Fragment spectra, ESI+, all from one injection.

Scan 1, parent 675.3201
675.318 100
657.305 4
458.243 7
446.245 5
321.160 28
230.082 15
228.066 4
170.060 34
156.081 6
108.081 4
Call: C40H43N4O6+; most likely C40H42N4O6 as [M+H]+. No structure assigned. Confidence 0.93. RT = 4.0 min.
Fragment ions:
  108.081 C7H10N+
  156.081 C11H10N+
  170.060 C11H8NO+
  228.066 C13H10NO3+
  230.082 C13H12NO3+
  321.160 C20H21N2O2+
  446.245 C27H32N3O3+
  675.318 C40H43N4O6+ (precursor)

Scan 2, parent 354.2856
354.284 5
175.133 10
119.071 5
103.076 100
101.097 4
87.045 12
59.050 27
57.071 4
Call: C17H40NO6+; most likely C17H36O6 as [M+NH4]+. No structure assigned. Likely class: Organooxygen compounds. Confidence 0.95. RT = 4.1 min.
Fragment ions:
  57.071 C4H9+
  59.050 C3H7O+
  87.045 C4H7O2+
  101.097 C6H13O+
  103.076 C5H11O2+
  119.071 C5H11O3+
  175.133 C9H19O3+
  354.284 C17H40NO6+ (precursor)
Structure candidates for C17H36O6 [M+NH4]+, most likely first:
  CCCCOCCOCCOCOCCOCCOCCCC: 0.42
  not listed: 0.58

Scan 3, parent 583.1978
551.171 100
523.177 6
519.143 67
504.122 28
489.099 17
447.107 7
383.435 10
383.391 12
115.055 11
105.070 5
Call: Best ion formula, uncertain: C34H31O9+. Confidence 0.87. RT = 4.1 min.
Fragment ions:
  105.070 C8H9+
  115.055 C9H7+
  447.107 C25H19O8+
  504.122 C31H20O7+•
  519.143 C32H23O7+
  523.177 C32H27O7+
  551.171 C33H27O8+

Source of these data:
Organism or sample type: Tabernaemontana bovina
MS platform: Q Exactive
Preparation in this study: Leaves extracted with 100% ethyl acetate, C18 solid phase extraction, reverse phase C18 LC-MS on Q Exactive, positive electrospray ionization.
Sample: extract: ethyl acetate (100%); method: Q Exactive, reverse phase C18, ESI positive; material: leaves
Dataset: sdiv ecometabolomics toydataset
Tags: ecometabolomics
Accession: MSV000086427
